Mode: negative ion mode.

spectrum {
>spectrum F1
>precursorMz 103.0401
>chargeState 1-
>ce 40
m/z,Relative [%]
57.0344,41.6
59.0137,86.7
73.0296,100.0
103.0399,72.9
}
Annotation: The ion is C4H7O3-. Likely class: Organooxygen compounds. Estimated probability 1.00. RT = 9.8 min.
Peak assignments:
- 57.0344 = C3H5O-
- 59.0137 = C2H3O2-
- 73.0296 = C3H5O2-
- 103.0399 = C4H7O3- (precursor)

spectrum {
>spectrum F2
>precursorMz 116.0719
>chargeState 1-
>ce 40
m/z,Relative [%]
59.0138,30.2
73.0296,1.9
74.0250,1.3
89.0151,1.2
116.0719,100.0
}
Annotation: The ion is C5H10NO2-. Likely class: Carboxylic acids and derivatives. Estimated probability 1.00. RT = 9.9 min.
Peak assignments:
- 59.0138 = C2H3O2-
- 73.0296 = C3H5O2-
- 74.0250 = C2H4NO2-
- 116.0719 = C5H10NO2- (precursor)

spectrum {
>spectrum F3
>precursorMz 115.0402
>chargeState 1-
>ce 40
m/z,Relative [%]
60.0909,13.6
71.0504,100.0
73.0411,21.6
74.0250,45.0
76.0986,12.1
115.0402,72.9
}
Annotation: Ion C5H7O3-, likely [M-H]- of C5H8O3; structure open. Estimated probability 0.96. RT = 10.0 min.
Peak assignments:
- 71.0504 = C4H7O-
- 115.0402 = C5H7O3- (precursor)
Candidates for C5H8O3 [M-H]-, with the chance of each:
- 0.33 5-oxopentanoate, O=CCCCC(=O)O
- 0.10 3-Oxopentanoic acid, CCC(=O)CC(=O)O
- 0.05 alpha-Ketoisovaleric acid, CC(C)C(=O)C(=O)O
- 0.52 not listed

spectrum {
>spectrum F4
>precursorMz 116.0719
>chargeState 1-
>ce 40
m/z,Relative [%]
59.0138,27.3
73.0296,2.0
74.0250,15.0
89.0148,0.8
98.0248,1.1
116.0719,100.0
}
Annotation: The ion is C5H10NO2-. Likely class: Carboxylic acids and derivatives. Estimated probability 1.00. RT = 10.0 min.
Peak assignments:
- 59.0138 = C2H3O2-
- 73.0296 = C3H5O2-
- 74.0250 = C2H4NO2-
- 116.0719 = C5H10NO2- (precursor)

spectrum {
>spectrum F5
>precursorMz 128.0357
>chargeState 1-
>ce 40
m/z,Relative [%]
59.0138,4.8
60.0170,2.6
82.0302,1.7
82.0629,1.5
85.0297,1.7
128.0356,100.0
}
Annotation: The ion is C5H6NO3-. Estimated probability 1.00. RT = 10.1 min.
Peak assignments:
- 59.0138 = C2H3O2-
- 82.0302 = C4H4NO-
- 85.0297 = C4H5O2-
- 128.0356 = C5H6NO3- (precursor)

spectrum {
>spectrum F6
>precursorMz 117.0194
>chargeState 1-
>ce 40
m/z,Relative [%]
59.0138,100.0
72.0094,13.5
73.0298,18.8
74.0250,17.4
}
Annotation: The ion is C4H5O4-. Estimated probability 1.00. RT = 10.2 min.
Peak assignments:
- 59.0138 = C2H3O2-
- 73.0298 = C3H5O2-

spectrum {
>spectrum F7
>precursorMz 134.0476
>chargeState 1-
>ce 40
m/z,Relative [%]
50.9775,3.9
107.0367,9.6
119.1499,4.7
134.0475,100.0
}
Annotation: The ion is C5H4N5-. Estimated probability 1.00. RT = 10.2 min.
Peak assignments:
- 107.0367 = C4H3N4-
- 134.0475 = C5H4N5- (precursor)

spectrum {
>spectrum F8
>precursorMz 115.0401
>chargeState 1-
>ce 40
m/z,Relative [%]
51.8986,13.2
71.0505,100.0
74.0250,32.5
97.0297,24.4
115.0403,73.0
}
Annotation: Ion C5H7O3-, likely [M-H]- of C5H8O3; structure open. Estimated probability 0.99. RT = 10.2 min.
Peak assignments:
- 71.0505 = C4H7O-
- 97.0297 = C5H5O2-
- 115.0403 = C5H7O3- (precursor)
Candidates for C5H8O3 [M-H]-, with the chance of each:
- 0.18 Levulinic acid, CC(=O)CCC(=O)O
- 0.07 5-oxopentanoate, O=CCCCC(=O)O
- 0.75 not listed

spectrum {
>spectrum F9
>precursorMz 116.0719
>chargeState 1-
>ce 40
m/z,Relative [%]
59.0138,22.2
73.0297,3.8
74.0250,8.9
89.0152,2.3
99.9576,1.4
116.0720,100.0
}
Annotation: The ion is C5H10NO2-. Likely class: Carboxylic acids and derivatives. Estimated probability 1.00. RT = 10.2 min.
Peak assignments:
- 59.0138 = C2H3O2-
- 73.0297 = C3H5O2-
- 74.0250 = C2H4NO2-
- 116.0720 = C5H10NO2- (precursor)

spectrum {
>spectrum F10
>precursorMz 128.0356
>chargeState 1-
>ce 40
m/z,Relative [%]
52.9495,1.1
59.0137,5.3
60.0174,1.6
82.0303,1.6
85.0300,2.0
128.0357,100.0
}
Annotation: The ion is C5H6NO3-. Estimated probability 1.00. RT = 10.3 min.
Peak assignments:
- 59.0137 = C2H3O2-
- 82.0303 = C4H4NO-
- 85.0300 = C4H5O2-
- 128.0357 = C5H6NO3- (precursor)

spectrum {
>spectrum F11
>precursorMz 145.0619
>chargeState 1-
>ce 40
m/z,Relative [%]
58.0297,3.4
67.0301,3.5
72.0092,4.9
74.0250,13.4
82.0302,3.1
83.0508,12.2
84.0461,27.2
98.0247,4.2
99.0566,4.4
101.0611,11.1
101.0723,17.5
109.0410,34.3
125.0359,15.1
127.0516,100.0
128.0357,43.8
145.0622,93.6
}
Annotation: Glutamine, C5H10N2O3, [M-H]-, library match (level 2). SMILES N=C(O)CCC(N)C(=O)O Alternative with the same formula: Ala-gly (CC(N)C(=O)NCC(=O)O). Compound class: Organic acids and derivatives / Carboxylic acids and derivatives. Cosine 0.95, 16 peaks. RT = 10.3 min.
Peak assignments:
- 58.0297 = C2H4NO-
- 72.0092 = C2H2NO2-
- 74.0250 = C2H4NO2-
- 84.0461 = C4H6NO-
- 98.0247 = C4H4NO2-
- 101.0723 = C4H9N2O-
- 109.0410 = C5H5N2O-
- 127.0516 = C5H7N2O2-
- 128.0357 = C5H6NO3-
- 145.0622 = C5H9N2O3- (precursor)

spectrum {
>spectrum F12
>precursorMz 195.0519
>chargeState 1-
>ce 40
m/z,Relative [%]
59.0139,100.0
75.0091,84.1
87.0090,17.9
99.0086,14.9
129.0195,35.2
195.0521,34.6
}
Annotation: [M-H]- of C6H12O7. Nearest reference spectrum Gluconic acid, OC(C(O)CO)C(O)C(O)C(=O)O; the fit is partial, so an isomer is as likely. No standard was run, so an isomer is possible. Compound class: Organic oxygen compounds > Organooxygen compounds. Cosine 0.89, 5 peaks. RT = 10.3 min.
Peak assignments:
- 59.0139 = C2H3O2-
- 75.0091 = C2H3O3-
- 87.0090 = C3H3O3-
- 99.0086 = C4H3O3-
- 129.0195 = C5H5O4-
- 195.0521 = C6H11O7- (precursor)

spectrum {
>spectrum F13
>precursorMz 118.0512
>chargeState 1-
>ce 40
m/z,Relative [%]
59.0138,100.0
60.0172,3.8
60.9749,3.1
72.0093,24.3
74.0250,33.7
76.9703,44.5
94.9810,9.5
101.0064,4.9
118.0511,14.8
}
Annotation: Ion C4H8NO3-, likely [M-H]- of C4H9NO3; structure open. Estimated probability 0.99. RT = 10.3 min.
Peak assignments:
- 59.0138 = C2H3O2-
- 72.0093 = C2H2NO2-
- 74.0250 = C2H4NO2-
- 118.0511 = C4H8NO3- (precursor)
Candidates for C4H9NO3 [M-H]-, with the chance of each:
- 0.38 .gamma.-Amino-.beta.-hydroxybutyric acid, NCC(O)CC(=O)O
- 0.11 threonine, CC(O)C(N)C(=O)O
- 0.05 N-ethoxy-N-hydroxyacetamide, CCON(O)C(C)=O
- 0.03 N-hydroxy-N-(2-hydroxyethyl)acetamide, CC(=O)N(O)CCO
- 0.43 not listed

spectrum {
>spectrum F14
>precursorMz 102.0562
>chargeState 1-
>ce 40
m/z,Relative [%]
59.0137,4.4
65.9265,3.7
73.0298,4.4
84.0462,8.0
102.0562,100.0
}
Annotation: Ion C4H8NO2-, likely [M-H]- of C4H9NO2; structure open. Estimated probability 0.90. RT = 10.4 min.
Peak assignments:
- 59.0137 = C2H3O2-
- 73.0298 = C3H5O2-
- 84.0462 = C4H6NO-
- 102.0562 = C4H8NO2- (precursor)
Candidates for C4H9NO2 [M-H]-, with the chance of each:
- 0.07 Dimethylglycine, CN(C)CC(=O)O
- 0.05 1-[hydroxy(methyl)amino]propan-2-one, CC(=O)CN(C)O
- 0.88 not listed

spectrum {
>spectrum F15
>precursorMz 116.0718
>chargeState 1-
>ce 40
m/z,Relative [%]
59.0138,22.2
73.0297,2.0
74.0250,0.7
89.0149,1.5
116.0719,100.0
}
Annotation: The ion is C5H10NO2-. Likely class: Carboxylic acids and derivatives. Estimated probability 1.00. RT = 10.4 min.
Peak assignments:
- 59.0138 = C2H3O2-
- 73.0297 = C3H5O2-
- 116.0719 = C5H10NO2- (precursor)

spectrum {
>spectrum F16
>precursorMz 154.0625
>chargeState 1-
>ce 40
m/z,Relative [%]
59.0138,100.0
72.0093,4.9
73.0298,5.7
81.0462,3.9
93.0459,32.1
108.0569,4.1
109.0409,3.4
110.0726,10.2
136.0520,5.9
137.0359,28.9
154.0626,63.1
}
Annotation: The ion is C6H8N3O2-. Likely class: Carboxylic acids and derivatives. Estimated probability 1.00. RT = 10.5 min.
Peak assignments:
- 59.0138 = C2H3O2-
- 72.0093 = C2H2NO2-
- 73.0298 = C3H5O2-
- 93.0459 = C5H5N2-
- 108.0569 = C5H6N3-
- 110.0726 = C5H8N3-
- 136.0520 = C6H6N3O-
- 137.0359 = C6H5N2O2-
- 154.0626 = C6H8N3O2- (precursor)

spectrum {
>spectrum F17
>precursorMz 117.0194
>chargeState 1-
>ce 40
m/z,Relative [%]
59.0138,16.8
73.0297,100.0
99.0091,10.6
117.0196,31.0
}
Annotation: Ion C4H5O4-, likely [M-H]- of C4H6O4; structure open. Estimated probability 0.99. RT = 10.6 min.
Peak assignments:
- 59.0138 = C2H3O2-
- 73.0297 = C3H5O2-
- 99.0091 = C4H3O3-
- 117.0196 = C4H5O4- (precursor)
Candidates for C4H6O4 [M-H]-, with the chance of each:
- 0.39 Succinic acid, O=C(O)CCC(=O)O
- 0.61 not listed

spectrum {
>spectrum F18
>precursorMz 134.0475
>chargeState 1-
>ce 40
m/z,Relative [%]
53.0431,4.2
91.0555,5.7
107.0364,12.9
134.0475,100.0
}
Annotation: The ion is C5H4N5-. Estimated probability 1.00. RT = 10.6 min.
Peak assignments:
- 107.0364 = C4H3N4-
- 134.0475 = C5H4N5- (precursor)

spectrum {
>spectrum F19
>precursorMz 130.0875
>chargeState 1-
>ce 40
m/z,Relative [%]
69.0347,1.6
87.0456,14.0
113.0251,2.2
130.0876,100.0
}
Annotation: Ion C6H12NO2-, likely [M-H]- of C6H13NO2; structure open. Estimated probability 0.98. RT = 10.6 min.
Peak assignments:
- 69.0347 = C4H5O-
- 87.0456 = C4H7O2-
- 130.0876 = C6H12NO2- (precursor)

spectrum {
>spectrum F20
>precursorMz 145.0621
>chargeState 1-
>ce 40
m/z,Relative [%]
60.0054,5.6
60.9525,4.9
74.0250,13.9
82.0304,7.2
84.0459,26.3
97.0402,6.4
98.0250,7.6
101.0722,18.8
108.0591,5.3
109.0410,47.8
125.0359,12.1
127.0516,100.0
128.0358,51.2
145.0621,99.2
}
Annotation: C5H10N2O3, seen as [M-H]-. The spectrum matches Glutamine, N=C(O)CCC(N)C(=O)O (MSI level 2). The isomer Ala-gly (CC(N)C(=O)NCC(=O)O) fits about as well. (Carboxylic acids and derivatives). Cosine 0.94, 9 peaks. RT = 10.7 min.
Peak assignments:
- 74.0250 = C2H4NO2-
- 82.0304 = C4H4NO-
- 84.0459 = C4H6NO-
- 98.0250 = C4H4NO2-
- 101.0722 = C4H9N2O-
- 109.0410 = C5H5N2O-
- 127.0516 = C5H7N2O2-
- 128.0358 = C5H6NO3-
- 145.0621 = C5H9N2O3- (precursor)

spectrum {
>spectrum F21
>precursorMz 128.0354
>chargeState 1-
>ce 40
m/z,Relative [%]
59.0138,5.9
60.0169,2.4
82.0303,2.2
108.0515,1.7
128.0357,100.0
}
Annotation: The ion is C5H6NO3-. Estimated probability 0.99. RT = 10.7 min.
Peak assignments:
- 59.0138 = C2H3O2-
- 82.0303 = C4H4NO-
- 128.0357 = C5H6NO3- (precursor)

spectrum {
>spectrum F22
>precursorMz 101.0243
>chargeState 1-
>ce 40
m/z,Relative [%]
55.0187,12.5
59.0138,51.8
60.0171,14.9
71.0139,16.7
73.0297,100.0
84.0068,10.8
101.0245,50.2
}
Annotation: The ion is C4H5O3-. Estimated probability 1.00. RT = 10.7 min.
Peak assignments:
- 55.0187 = C3H3O-
- 59.0138 = C2H3O2-
- 71.0139 = C3H3O2-
- 73.0297 = C3H5O2-
- 101.0245 = C4H5O3- (precursor)

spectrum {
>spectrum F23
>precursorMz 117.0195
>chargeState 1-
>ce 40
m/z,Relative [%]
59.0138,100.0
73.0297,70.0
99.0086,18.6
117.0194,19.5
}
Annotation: Ion C4H5O4-, likely [M-H]- of C4H6O4; structure open. Estimated probability 0.91. RT = 10.7 min.
Peak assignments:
- 59.0138 = C2H3O2-
- 73.0297 = C3H5O2-
- 99.0086 = C4H3O3-
- 117.0194 = C4H5O4- (precursor)
Candidates, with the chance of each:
- 0.19 2,5-dioxabicyclo[2.1.0]pentane, C1OC2OC12 as [M+HCOO]-
- 0.09 Succinic acid, O=C(O)CCC(=O)O as [M-H]-
- 0.03 4,4-dihydroxybut-3-enoic acid, O=C(O)CC=C(O)O as [M-H]- (in silico)
- 0.69 not listed

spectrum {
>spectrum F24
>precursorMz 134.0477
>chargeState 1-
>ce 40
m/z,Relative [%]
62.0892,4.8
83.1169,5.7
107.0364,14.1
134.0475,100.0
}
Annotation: The ion is C5H4N5-. Estimated probability 1.00. RT = 10.8 min.
Peak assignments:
- 107.0364 = C4H3N4-
- 134.0475 = C5H4N5- (precursor)

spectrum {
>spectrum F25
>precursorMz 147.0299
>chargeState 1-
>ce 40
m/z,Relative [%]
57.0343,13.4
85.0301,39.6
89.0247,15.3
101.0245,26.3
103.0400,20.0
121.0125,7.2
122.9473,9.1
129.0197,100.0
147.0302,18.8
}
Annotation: 2-Hydroxyglutaric acid, C5H8O5, [M-H]-, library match (level 2). SMILES O=C(O)CCC(O)C(=O)O Alternative with the same formula: 3-Hydroxyglutaric acid (O=C(O)CC(O)CC(=O)O). Class: Hydroxy acids and derivatives. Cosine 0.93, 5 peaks. RT = 10.8 min.
Peak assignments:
- 57.0343 = C3H5O-
- 85.0301 = C4H5O2-
- 101.0245 = C4H5O3-
- 103.0400 = C4H7O3-
- 129.0197 = C5H5O4-
- 147.0302 = C5H7O5- (precursor)

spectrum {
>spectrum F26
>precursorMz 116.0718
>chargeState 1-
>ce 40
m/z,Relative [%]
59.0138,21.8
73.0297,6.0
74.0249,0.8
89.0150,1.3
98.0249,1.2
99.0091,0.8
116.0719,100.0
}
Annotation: The ion is C5H10NO2-. Likely class: Carboxylic acids and derivatives. Estimated probability 1.00. RT = 10.8 min.
Peak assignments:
- 59.0138 = C2H3O2-
- 73.0297 = C3H5O2-
- 116.0719 = C5H10NO2- (precursor)

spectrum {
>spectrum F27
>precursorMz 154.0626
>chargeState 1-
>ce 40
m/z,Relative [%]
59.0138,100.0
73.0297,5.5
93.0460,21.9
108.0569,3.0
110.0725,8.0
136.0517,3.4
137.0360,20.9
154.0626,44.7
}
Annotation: The ion is C6H8N3O2-. Likely class: Carboxylic acids and derivatives. Estimated probability 1.00. RT = 10.9 min.
Peak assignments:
- 59.0138 = C2H3O2-
- 73.0297 = C3H5O2-
- 93.0460 = C5H5N2-
- 110.0725 = C5H8N3-
- 137.0360 = C6H5N2O2-
- 154.0626 = C6H8N3O2- (precursor)

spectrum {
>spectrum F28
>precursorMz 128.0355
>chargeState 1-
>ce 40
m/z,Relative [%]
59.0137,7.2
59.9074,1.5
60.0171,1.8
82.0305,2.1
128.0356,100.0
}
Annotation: The ion is C5H6NO3-. Estimated probability 0.99. RT = 10.9 min.
Peak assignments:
- 59.0137 = C2H3O2-
- 82.0305 = C4H4NO-
- 128.0356 = C5H6NO3- (precursor)

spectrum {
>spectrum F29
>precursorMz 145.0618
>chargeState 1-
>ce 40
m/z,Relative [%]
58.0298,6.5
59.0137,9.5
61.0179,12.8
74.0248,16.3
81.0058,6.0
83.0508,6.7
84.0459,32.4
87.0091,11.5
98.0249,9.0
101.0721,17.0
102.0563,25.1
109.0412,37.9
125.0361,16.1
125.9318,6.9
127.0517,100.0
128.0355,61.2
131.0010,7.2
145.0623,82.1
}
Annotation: Neutral formula C5H10N2O3 ([M-H]-); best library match Glutamine, SMILES N=C(O)CCC(N)C(=O)O. The spectrum does not separate it from Ala-gly (CC(N)C(=O)NCC(=O)O). (Organic acids and derivatives > Carboxylic acids and derivatives). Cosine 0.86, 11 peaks. RT = 10.9 min.
Peak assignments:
- 58.0298 = C2H4NO-
- 59.0137 = C2H3O2-
- 74.0248 = C2H4NO2-
- 84.0459 = C4H6NO-
- 87.0091 = C3H3O3-
- 98.0249 = C4H4NO2-
- 101.0721 = C4H9N2O-
- 102.0563 = C4H8NO2-
- 109.0412 = C5H5N2O-
- 127.0517 = C5H7N2O2-
- 128.0355 = C5H6NO3-
- 145.0623 = C5H9N2O3- (precursor)

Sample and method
Sample origin: Mus musculus
MS platform: Thermo Q Exactive Plus Orbitrap
Dose: 20 ng/mL
Time: 16 hours
Treatment: IL-4
Genotype: wild type
Material: bone marrow-derived macrophages
Sample: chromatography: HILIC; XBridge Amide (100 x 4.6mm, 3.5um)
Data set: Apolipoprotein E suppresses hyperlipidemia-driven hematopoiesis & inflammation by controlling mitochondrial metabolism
